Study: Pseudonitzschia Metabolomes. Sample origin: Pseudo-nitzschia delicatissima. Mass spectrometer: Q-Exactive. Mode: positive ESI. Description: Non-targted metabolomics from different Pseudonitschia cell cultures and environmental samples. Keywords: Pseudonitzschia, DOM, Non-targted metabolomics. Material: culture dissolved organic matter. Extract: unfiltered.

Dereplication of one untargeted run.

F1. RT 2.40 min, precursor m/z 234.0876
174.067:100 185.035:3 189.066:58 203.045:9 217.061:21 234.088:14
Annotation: C11H12N3O3+; most likely C11H11N3O3 as [M+H]+. No structure assigned.
Fragment ions: 174.067 C9H8N3O+ (loss of C2H4O2); 189.066 C10H9N2O2+ (loss of CH3NO); 203.045 C10H7N2O3+ (loss of CH5N); 217.061 C11H9N2O3+ (loss of NH3); 234.088 C11H12N3O3+ (precursor)

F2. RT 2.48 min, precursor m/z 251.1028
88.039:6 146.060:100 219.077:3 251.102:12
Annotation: C12H15N2O4+; most likely C12H14N2O4 as [M+H]+. No structure assigned.
Chance of each structure for C12H14N2O4 [M+H]+: COC(=O)C(N)CC1(O)C(=O)Nc2ccccc21 (in silico) (10%); something else (90%)
Fragment ions: 88.039 C3H6NO2+ (loss of C9H9NO2); 146.060 C9H8NO+ (loss of C3H7NO3); 251.102 C12H15N2O4+ (precursor)

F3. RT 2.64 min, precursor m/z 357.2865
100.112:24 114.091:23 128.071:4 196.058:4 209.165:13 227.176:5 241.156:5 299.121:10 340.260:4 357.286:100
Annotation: C18H37N4O3+; most likely C18H36N4O3 as [M+H]+. No structure assigned.
Fragment ions: 100.112 C6H14N+; 114.091 C6H12NO+; 128.071 C6H10NO2+; 209.165 C12H21N2O+ (loss of C6H16N2O2); 227.176 C12H23N2O2+ (loss of C6H14N2O); 241.156 C12H21N2O3+ (loss of C6H16N2); 340.260 C18H34N3O3+ (loss of NH3); 357.286 C18H37N4O3+ (precursor)

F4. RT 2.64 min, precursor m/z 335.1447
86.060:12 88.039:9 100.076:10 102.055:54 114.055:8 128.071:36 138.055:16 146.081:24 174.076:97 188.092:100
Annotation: C13H23N2O8+; most likely C13H22N2O8 as [M+H]+. No structure assigned.
Chance of each structure for C13H22N2O8 [M+H]+: COC(=O)CN(CCN(CC(=O)OC)CC(=O)OC)CC(=O)O (31%); something else (69%)
Fragment ions: 86.060 C4H8NO+; 88.039 C3H6NO2+; 100.076 C5H10NO+; 102.055 C4H8NO2+; 114.055 C5H8NO2+; 128.071 C6H10NO2+; 138.055 C7H8NO2+ (loss of C6H15NO6); 146.081 C6H12NO3+ (loss of C7H11NO5); 174.076 C7H12NO4+ (loss of C6H11NO4); 188.092 C8H14NO4+ (loss of C5H9NO4)

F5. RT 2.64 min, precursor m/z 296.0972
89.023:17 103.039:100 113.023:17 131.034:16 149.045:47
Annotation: C10H18NO9+; most likely C10H14O9 as [M+NH4]+. No structure assigned.
Fragment ions: 89.023 C3H5O3+; 103.039 C4H7O3+ (loss of C6H11NO6); 113.023 C5H5O3+ (loss of C5H13NO6); 131.034 C5H7O4+ (loss of C5H11NO5); 149.045 C5H9O5+ (loss of C5H9NO4)

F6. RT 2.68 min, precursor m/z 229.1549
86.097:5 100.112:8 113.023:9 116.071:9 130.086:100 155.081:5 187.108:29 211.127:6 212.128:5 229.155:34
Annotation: C11H21N2O3+; most likely C11H20N2O3 as [M+H]+. No structure assigned.
Fragment ions: 86.097 C5H12N+ (loss of C6H9NO3); 100.112 C6H14N+ (loss of C5H7NO3); 113.023 C5H5O3+ (loss of C6H16N2); 116.071 C5H10NO2+ (loss of C6H11NO); 130.086 C6H12NO2+ (loss of C5H9NO); 155.081 C7H11N2O2+ (loss of C4H10O); 187.108 C8H15N2O3+ (loss of C3H6); 212.128 C11H18NO3+ (loss of NH3); 229.155 C11H21N2O3+ (precursor)

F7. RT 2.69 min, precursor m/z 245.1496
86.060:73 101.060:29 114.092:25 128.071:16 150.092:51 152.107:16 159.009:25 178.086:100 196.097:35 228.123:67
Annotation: The ion is C11H21N2O4+.
Fragment ions: 86.060 C4H8NO+ (loss of C7H13NO3); 101.060 C5H9O2+ (loss of C6H12N2O2); 114.092 C6H12NO+ (loss of C5H9NO3); 128.071 C6H10NO2+ (loss of C5H11NO2); 150.092 C9H12NO+ (loss of C2H9NO3); 152.107 C9H14NO+ (loss of C2H7NO3); 178.086 C10H12NO2+ (loss of CH9NO2); 196.097 C10H14NO3+ (loss of CH7NO); 228.123 C11H18NO4+ (loss of NH3)

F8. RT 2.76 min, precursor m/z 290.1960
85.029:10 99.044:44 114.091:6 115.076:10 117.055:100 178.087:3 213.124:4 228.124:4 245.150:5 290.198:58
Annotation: Best ion formula, uncertain: C14H28NO5+.
Fragment ions: 85.029 C4H5O2+; 99.044 C5H7O2+ (loss of C9H21NO3); 114.091 C6H12NO+ (loss of C8H16O4); 115.076 C6H11O2+ (loss of C8H17NO3); 117.055 C5H9O3+ (loss of C9H19NO2); 290.198 C14H28NO5+ (precursor)

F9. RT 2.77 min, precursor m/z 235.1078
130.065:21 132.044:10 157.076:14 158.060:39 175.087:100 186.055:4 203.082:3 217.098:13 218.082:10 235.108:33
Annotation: C12H15N2O3+; most likely C12H14N2O3 as [M+H]+. No structure assigned.
Chance of each structure for C12H14N2O3 [M+H]+: COC(=O)C(N)CC1C(=O)Nc2ccccc21 (in silico) (15%); COC(=O)CC1c2ccccc2NC(=O)C1N (5%); COC(=O)C1CC2c3ccccc3NOC2N1 (5%); COC(=O)C1CC2(O)c3ccccc3NC2N1 (5%); something else (70%)
Fragment ions: 130.065 C9H8N+ (loss of C3H7NO3); 132.044 C8H6NO+ (loss of C4H9NO2); 157.076 C10H9N2+ (loss of C2H6O3); 158.060 C10H8NO+ (loss of C2H7NO2); 175.087 C10H11N2O+ (loss of C2H4O2); 217.098 C12H13N2O2+ (loss of H2O); 218.082 C12H12NO3+ (loss of NH3); 235.108 C12H15N2O3+ (precursor)

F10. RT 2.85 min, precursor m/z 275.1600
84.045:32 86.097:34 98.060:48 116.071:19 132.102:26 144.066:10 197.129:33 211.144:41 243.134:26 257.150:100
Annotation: C12H23N2O5+; most likely C12H22N2O5 as [M+H]+. No structure assigned.
Fragment ions: 84.045 C4H6NO+ (loss of C8H17NO4); 86.097 C5H12N+ (loss of C7H11NO5); 98.060 C5H8NO+ (loss of C7H15NO4); 116.071 C5H10NO2+ (loss of C7H13NO3); 132.102 C6H14NO2+ (loss of C6H9NO3); 144.066 C6H10NO3+ (loss of C6H13NO2); 197.129 C10H17N2O2+ (loss of C2H6O3); 211.144 C11H19N2O2+ (loss of CH2O2 + H2O); 243.134 C11H19N2O4+ (loss of CH4O); 257.150 C12H21N2O4+ (loss of H2O)

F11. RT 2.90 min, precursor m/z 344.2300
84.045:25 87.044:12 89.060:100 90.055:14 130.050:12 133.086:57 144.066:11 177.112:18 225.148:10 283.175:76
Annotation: The ion is C14H34NO8+.
Fragment ions: 87.044 C4H7O2+; 89.060 C4H9O2+; 133.086 C6H13O3+; 177.112 C8H17O4+ (loss of C6H17NO4); 225.148 C13H21O3+ (loss of CH13NO5); 283.175 C12H27O7+ (loss of C2H7NO)

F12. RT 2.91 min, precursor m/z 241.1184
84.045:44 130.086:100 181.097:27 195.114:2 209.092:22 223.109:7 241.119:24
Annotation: C11H17N2O4+; most likely C11H16N2O4 as [M+H]+. No structure assigned.
Fragment ions: 84.045 C4H6NO+ (loss of C7H11NO3); 130.086 C6H12NO2+ (loss of C5H5NO2); 181.097 C9H13N2O2+ (loss of C2H4O2); 209.092 C10H13N2O3+ (loss of CH4O); 223.109 C11H15N2O3+ (loss of H2O); 241.119 C11H17N2O4+ (precursor)

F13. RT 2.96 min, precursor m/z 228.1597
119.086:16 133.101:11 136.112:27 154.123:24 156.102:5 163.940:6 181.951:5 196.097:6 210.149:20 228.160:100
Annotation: C12H22NO3+; most likely C12H21NO3 as [M+H]+. No structure assigned.
Fragment ions: 119.086 C9H11+ (loss of C3H11NO3); 133.101 C10H13+ (loss of C2H9NO3); 136.112 C9H14N+ (loss of C3H8O3); 154.123 C9H16NO+ (loss of C3H6O2); 156.102 C8H14NO2+ (loss of C4H8O); 210.149 C12H20NO2+ (loss of H2O); 228.160 C12H22NO3+ (precursor)

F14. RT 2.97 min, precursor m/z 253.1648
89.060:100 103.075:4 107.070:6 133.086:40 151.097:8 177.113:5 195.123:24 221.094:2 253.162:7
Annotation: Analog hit: Tetraethyleneglycol monobutyl ether | CCCCOCCOCCOCCOCCO | [M+H]+ | delta +1.9793 | +O -CH2. That gives C11H24O6 ([M+H]+). The link is tentative.
Fragment ions: 89.060 C4H9O2+ (loss of C7H16O4); 103.075 C5H11O2+ (loss of C6H14O4); 107.070 C4H11O3+ (loss of C7H14O3); 133.086 C6H13O3+ (loss of C5H12O3); 151.097 C6H15O4+ (loss of C5H10O2); 177.113 C8H17O4+ (loss of C3H8O2); 195.123 C8H19O5+ (loss of C3H6O)

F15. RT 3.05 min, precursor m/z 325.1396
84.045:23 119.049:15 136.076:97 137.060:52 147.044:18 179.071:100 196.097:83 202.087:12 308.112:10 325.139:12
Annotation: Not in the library, but it fragments like Glutamyltyrosine (NC(CCC(O)=NC(Cc1ccc(O)cc1)C(=O)O)C(=O)O) offset by +14.0157 = +CH2. Likely C15H20N2O6, observed as [M+H]+. Most simply one more CH2 (methylated form or homolog), position undetermined.
Fragment ions: 84.045 C4H6NO+; 119.049 C8H7O+; 136.076 C8H10NO+ (loss of C7H11NO5); 137.060 C8H9O2+ (loss of C7H12N2O4); 147.044 C9H7O2+ (loss of C6H14N2O4); 179.071 C10H11O3+ (loss of C5H10N2O3); 196.097 C10H14NO3+ (loss of C5H7NO3); 202.087 C12H12NO2+ (loss of C3H9NO4); 308.112 C15H18NO6+ (loss of NH3); 325.139 C15H21N2O6+ (precursor)

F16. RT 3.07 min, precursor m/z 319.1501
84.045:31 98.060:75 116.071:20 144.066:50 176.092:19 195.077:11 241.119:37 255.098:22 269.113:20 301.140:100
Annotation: C13H23N2O7+; most likely C13H22N2O7 as [M+H]+. No structure assigned.
Chance of each structure for C13H22N2O7 [M+H]+: COC(=O)CCC(N)C(=O)NC(CCC(=O)OC)C(=O)OC (27%); COC(=O)CCC(NC(=O)CCC(N)C(=O)OC)C(=O)OC (6%); something else (67%)
Fragment ions: 84.045 C4H6NO+; 98.060 C5H8NO+; 116.071 C5H10NO2+; 144.066 C6H10NO3+ (loss of C7H13NO4); 176.092 C7H14NO4+ (loss of C6H9NO3); 241.119 C11H17N2O4+ (loss of C2H6O3); 255.098 C11H15N2O5+ (loss of C2H8O2); 269.113 C12H17N2O5+ (loss of CH6O2); 301.140 C13H21N2O6+ (loss of H2O)

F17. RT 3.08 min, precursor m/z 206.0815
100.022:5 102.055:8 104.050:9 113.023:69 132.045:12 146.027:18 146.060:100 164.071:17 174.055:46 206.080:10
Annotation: The ion is C11H12NO3+.
Fragment ions: 102.055 C4H8NO2+ (loss of C7H4O); 104.050 C7H6N+ (loss of C4H6O3); 113.023 C5H5O3+ (loss of C6H7N); 132.045 C8H6NO+ (loss of C3H6O2); 146.060 C9H8NO+ (loss of C2H4O2); 164.071 C9H10NO2+ (loss of C2H2O); 174.055 C10H8NO2+ (loss of CH4O); 206.080 C11H12NO3+ (precursor)

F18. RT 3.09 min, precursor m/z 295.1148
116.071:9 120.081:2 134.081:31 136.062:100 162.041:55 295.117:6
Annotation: C11H15N6O4+; most likely C11H14N6O4 as [M+H]+. No structure assigned.
Chance of each structure for C11H14N6O4 [M+H]+: COC(=O)C(NC(=O)Nc1ncnc2nc[nH]c12)C(C)O (in silico) (21%); something else (79%)
Fragment ions: 116.071 C5H10NO2+ (loss of C6H5N5O2); 134.081 C5H12NO3+ (loss of C6H3N5O); 136.062 C5H6N5+ (loss of C6H9NO4); 162.041 C6H4N5O+ (loss of C5H11NO3); 295.117 C11H15N6O4+ (precursor)

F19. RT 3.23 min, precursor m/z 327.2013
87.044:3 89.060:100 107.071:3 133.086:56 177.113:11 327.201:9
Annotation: heptaethylene glycol, OCCOCCOCCOCCOCCOCCOCCO; C14H30O8, [M+H]+. No standard was run.
Chance of each structure for C14H30O8 [M+H]+: heptaethylene glycol, OCCOCCOCCOCCOCCOCCOCCO (98%); something else (2%)
Fragment ions: 89.060 C4H9O2+; 133.086 C6H13O3+ (loss of C8H18O5); 177.113 C8H17O4+ (loss of C6H14O4); 327.201 C14H31O8+ (precursor)

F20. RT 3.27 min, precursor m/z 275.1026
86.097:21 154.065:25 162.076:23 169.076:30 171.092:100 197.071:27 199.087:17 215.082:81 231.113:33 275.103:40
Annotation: C14H15N2O4+; most likely C14H14N2O4 as [M+H]+. No structure assigned.
Fragment ions: 154.065 C11H8N+ (loss of C3H7NO4); 169.076 C11H9N2+ (loss of C3H6O4); 171.092 C11H11N2+ (loss of C3H4O4); 197.071 C12H9N2O+ (loss of C2H6O3); 199.087 C12H11N2O+ (loss of C2H4O3); 215.082 C12H11N2O2+ (loss of C2H4O2); 231.113 C13H15N2O2+ (loss of CO2); 275.103 C14H15N2O4+ (precursor)

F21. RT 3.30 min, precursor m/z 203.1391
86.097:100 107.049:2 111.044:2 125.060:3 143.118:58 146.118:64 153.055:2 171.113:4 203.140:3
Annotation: The ion is C9H19N2O3+.
Fragment ions: 86.097 C5H12N+ (loss of C4H7NO3); 143.118 C7H15N2O+ (loss of C2H4O2); 146.118 C7H16NO2+ (loss of C2H3NO); 203.140 C9H19N2O3+ (precursor)

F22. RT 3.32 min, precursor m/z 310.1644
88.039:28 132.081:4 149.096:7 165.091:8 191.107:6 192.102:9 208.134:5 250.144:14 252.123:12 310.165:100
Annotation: The ion is C16H24NO5+.
Fragment ions: 88.039 C3H6NO2+; 132.081 C9H10N+ (loss of C7H14O5); 149.096 C10H13O+ (loss of C6H11NO4); 165.091 C10H13O2+ (loss of C6H11NO3); 191.107 C12H15O2+ (loss of C4H9NO3); 192.102 C11H14NO2+ (loss of C5H10O3); 208.134 C12H18NO2+ (loss of C4H6O3); 250.144 C14H20NO3+ (loss of C2H4O2); 252.123 C13H18NO4+ (loss of C3H6O); 310.165 C16H24NO5+ (precursor)

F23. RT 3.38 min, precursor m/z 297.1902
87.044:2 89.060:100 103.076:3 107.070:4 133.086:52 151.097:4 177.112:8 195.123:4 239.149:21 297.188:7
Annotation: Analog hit: Tetraethyleneglycol monobutyl ether | CCCCOCCOCCOCCOCCO | [M+H]+ | delta +46.0055 | +CH2O2. That gives C13H28O7 ([M+H]+). The scaffold is a hypothesis.
Fragment ions: 87.044 C4H7O2+; 89.060 C4H9O2+; 103.076 C5H11O2+ (loss of C8H18O5); 107.070 C4H11O3+ (loss of C9H18O4); 133.086 C6H13O3+ (loss of C7H16O4); 151.097 C6H15O4+ (loss of C7H14O3); 177.112 C8H17O4+ (loss of C5H12O3); 195.123 C8H19O5+ (loss of C5H10O2); 297.188 C13H29O7+ (precursor)

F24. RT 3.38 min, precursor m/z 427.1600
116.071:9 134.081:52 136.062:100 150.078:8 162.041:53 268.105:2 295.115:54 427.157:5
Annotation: C16H23N6O8+; most likely C16H22N6O8 as [M+H]+. No structure assigned.
Chance of each structure for C16H22N6O8 [M+H]+: COC(=O)C(NC(=O)Nc1ncnc2c1ncn2C1OC(CO)C(O)C1O)C(C)O (in silico) (10%); CCC(O)C(NC(=O)Nc1ncnc2c1ncn2C1OC(CO)C(O)C1O)C(=O)O (8%); something else (82%)
Fragment ions: 116.071 C5H10NO2+; 134.081 C5H12NO3+; 136.062 C5H6N5+; 150.078 C6H8N5+; 162.041 C6H4N5O+; 295.115 C11H15N6O4+ (loss of C5H8O4); 427.157 C16H23N6O8+ (precursor)

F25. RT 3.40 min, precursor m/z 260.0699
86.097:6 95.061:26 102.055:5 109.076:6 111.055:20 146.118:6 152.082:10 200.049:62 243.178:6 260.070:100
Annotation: C9H14N3O4S+; most likely C9H13N3O4S as [M+H]+. No structure assigned.
Fragment ions: 86.097 C5H12N+ (loss of C4H2N2O4S); 95.061 C5H7N2+ (loss of C4H7NO4S); 102.055 C4H8NO2+ (loss of C5H6N2O2S); 109.076 C6H9N2+ (loss of C3H5NO4S); 111.055 C5H7N2O+ (loss of C4H7NO3S); 152.082 C7H10N3O+ (loss of C2H4O3S); 200.049 C7H10N3O2S+ (loss of C2H4O2); 260.070 C9H14N3O4S+ (precursor)

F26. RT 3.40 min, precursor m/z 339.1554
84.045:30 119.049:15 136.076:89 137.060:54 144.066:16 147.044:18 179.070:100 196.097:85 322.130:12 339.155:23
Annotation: The ion is C16H23N2O6+. Class: Carboxylic acids and derivatives.
Fragment ions: 84.045 C4H6NO+; 119.049 C8H7O+; 136.076 C8H10NO+; 137.060 C8H9O2+; 144.066 C6H10NO3+ (loss of C10H13NO3); 147.044 C9H7O2+ (loss of C7H16N2O4); 179.070 C10H11O3+ (loss of C6H12N2O3); 196.097 C10H14NO3+ (loss of C6H9NO3); 322.130 C16H20NO6+ (loss of NH3); 339.155 C16H23N2O6+ (precursor)

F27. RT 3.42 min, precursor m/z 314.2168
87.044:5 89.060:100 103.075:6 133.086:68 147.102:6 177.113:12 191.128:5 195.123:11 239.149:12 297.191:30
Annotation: C13H32NO7+; most likely C13H28O7 as [M+NH4]+. No structure assigned.
Fragment ions: 87.044 C4H7O2+; 89.060 C4H9O2+; 103.075 C5H11O2+; 133.086 C6H13O3+ (loss of C7H19NO4); 147.102 C7H15O3+ (loss of C6H17NO4); 195.123 C8H19O5+ (loss of C5H13NO2); 239.149 C10H23O6+ (loss of C3H9NO); 297.191 C13H29O7+ (loss of NH3)

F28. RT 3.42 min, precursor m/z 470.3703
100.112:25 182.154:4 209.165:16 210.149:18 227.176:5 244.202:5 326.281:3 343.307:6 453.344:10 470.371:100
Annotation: C24H48N5O4+; most likely C24H47N5O4 as [M+H]+. No structure assigned.
Fragment ions: 100.112 C6H14N+; 182.154 C11H20NO+; 209.165 C12H21N2O+; 210.149 C12H20NO2+; 227.176 C12H23N2O2+; 244.202 C12H26N3O2+; 326.281 C18H36N3O2+ (loss of C6H12N2O2); 343.307 C18H39N4O2+ (loss of C6H9NO2); 453.344 C24H45N4O4+ (loss of NH3); 470.371 C24H48N5O4+ (precursor)

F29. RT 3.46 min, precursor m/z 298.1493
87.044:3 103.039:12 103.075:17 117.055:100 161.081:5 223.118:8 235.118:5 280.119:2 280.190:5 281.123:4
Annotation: The ion is C11H24NO8+.
Fragment ions: 103.039 C4H7O3+ (loss of C7H17NO5); 103.075 C5H11O2+ (loss of C6H13NO6); 117.055 C5H9O3+ (loss of C6H15NO5); 161.081 C7H13O4+ (loss of C4H11NO4); 223.118 C9H19O6+ (loss of C2H5NO2); 235.118 C10H19O6+ (loss of CH5NO2)

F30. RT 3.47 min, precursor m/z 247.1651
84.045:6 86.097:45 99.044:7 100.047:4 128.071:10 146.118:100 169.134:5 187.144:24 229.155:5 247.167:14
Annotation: C11H23N2O4+; most likely C11H22N2O4 as [M+H]+. No structure assigned.
Chance of each structure for C11H22N2O4 [M+H]+: CCC(C)C(NC(=O)C(N)C(C)O)C(=O)OC (in silico) (7%); COC(=O)C(CC(C)C)NC(=O)C(N)C(C)O (in silico) (6%); something else (87%)
Fragment ions: 84.045 C4H6NO+ (loss of C7H17NO3); 86.097 C5H12N+ (loss of C6H11NO4); 99.044 C5H7O2+ (loss of C6H16N2O2); 128.071 C6H10NO2+ (loss of C5H13NO2); 146.118 C7H16NO2+ (loss of C4H7NO2); 169.134 C9H17N2O+ (loss of C2H6O3); 187.144 C9H19N2O2+ (loss of C2H4O2); 229.155 C11H21N2O3+ (loss of H2O); 247.167 C11H23N2O4+ (precursor)

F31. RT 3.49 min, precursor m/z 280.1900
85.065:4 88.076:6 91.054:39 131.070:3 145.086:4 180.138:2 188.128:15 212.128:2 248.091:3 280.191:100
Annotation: The ion is C16H26NO3+.
Fragment ions: 85.065 C5H9O+ (loss of C11H17NO2); 88.076 C4H10NO+ (loss of C12H16O2); 91.054 C7H7+ (loss of C9H19NO3); 131.070 C6H11O3+ (loss of C10H15N); 145.086 C7H13O3+ (loss of C9H13N); 180.138 C11H18NO+ (loss of C5H8O2); 188.128 C9H18NO3+ (loss of C7H8); 212.128 C11H18NO3+ (loss of C5H8); 280.191 C16H26NO3+ (precursor)

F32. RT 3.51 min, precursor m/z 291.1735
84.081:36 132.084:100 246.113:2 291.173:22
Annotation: C13H27N2O3S+; most likely C13H26N2O3S as [M+H]+. No structure assigned.
Fragment ions: 84.081 C5H10N+; 132.084 C6H14NS+ (loss of C7H13NO3); 291.173 C13H27N2O3S+ (precursor)

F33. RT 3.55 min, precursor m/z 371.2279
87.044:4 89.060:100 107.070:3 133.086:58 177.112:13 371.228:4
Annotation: The ion is C16H35O9+.
Fragment ions: 87.044 C4H7O2+; 89.060 C4H9O2+; 133.086 C6H13O3+; 177.112 C8H17O4+ (loss of C8H18O5); 371.228 C16H35O9+ (precursor)

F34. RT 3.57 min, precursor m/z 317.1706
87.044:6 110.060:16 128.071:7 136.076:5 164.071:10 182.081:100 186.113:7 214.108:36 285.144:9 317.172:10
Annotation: The ion is C14H25N2O6+.
Fragment ions: 87.044 C4H7O2+; 110.060 C6H8NO+; 128.071 C6H10NO2+ (loss of C8H15NO4); 136.076 C8H10NO+ (loss of C6H15NO5); 164.071 C9H10NO2+ (loss of C5H15NO4); 182.081 C9H12NO3+ (loss of C5H13NO3); 186.113 C9H16NO3+ (loss of C5H9NO3); 214.108 C10H16NO4+ (loss of C4H9NO2); 285.144 C13H21N2O5+ (loss of CH4O); 317.172 C14H25N2O6+ (precursor)

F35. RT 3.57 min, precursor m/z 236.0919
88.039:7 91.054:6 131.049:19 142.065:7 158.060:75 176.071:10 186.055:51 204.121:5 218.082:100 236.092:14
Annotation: C12H14NO4+; most likely C12H13NO4 as [M+H]+. No structure assigned.
Fragment ions: 88.039 C3H6NO2+ (loss of C9H8O2); 91.054 C7H7+ (loss of C5H7NO4); 131.049 C9H7O+ (loss of C3H7NO3); 142.065 C10H8N+ (loss of C2H6O4); 158.060 C10H8NO+ (loss of C2H6O3); 176.071 C10H10NO2+ (loss of C2H4O2); 186.055 C11H8NO2+ (loss of CH6O2); 218.082 C12H12NO3+ (loss of H2O); 236.092 C12H14NO4+ (precursor)

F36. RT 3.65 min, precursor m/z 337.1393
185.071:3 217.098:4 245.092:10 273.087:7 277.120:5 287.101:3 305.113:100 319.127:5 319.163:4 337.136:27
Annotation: Best ion formula, uncertain: C16H21N2O6+.
Fragment ions: 245.092 C13H13N2O3+ (loss of C3H8O3); 273.087 C14H13N2O4+ (loss of C2H8O2); 277.120 C14H17N2O4+ (loss of C2H4O2); 305.113 C15H17N2O5+ (loss of CH4O); 337.136 C16H21N2O6+ (precursor)

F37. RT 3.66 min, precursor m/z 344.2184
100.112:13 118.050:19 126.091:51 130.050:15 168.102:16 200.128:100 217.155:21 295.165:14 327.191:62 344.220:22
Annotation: C16H30N3O5+; most likely C16H29N3O5 as [M+H]+. No structure assigned.
Fragment ions: 100.112 C6H14N+; 118.050 C4H8NO3+; 126.091 C7H12NO+; 130.050 C5H8NO3+; 168.102 C9H14NO2+ (loss of C7H16N2O3); 200.128 C10H18NO3+ (loss of C6H12N2O2); 217.155 C10H21N2O3+ (loss of C6H9NO2); 295.165 C15H23N2O4+ (loss of CH7NO); 327.191 C16H27N2O5+ (loss of NH3); 344.220 C16H30N3O5+ (precursor)

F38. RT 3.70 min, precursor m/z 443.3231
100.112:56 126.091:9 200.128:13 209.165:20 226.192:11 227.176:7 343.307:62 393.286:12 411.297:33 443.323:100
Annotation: C22H43N4O5+; most likely C22H42N4O5 as [M+H]+. No structure assigned.
Chance of each structure for C22H42N4O5 [M+H]+: COC(=O)CC(=O)NCCCCCCNC(=O)CCCCC(=O)NCCCCCCN (in silico) (16%); something else (84%)
Fragment ions: 100.112 C6H14N+; 126.091 C7H12NO+; 200.128 C10H18NO3+; 209.165 C12H21N2O+; 226.192 C12H24N3O+; 227.176 C12H23N2O2+; 343.307 C18H39N4O2+ (loss of C4H4O3); 393.286 C21H37N4O3+ (loss of CH6O2); 411.297 C21H39N4O4+ (loss of CH4O); 443.323 C22H43N4O5+ (precursor)
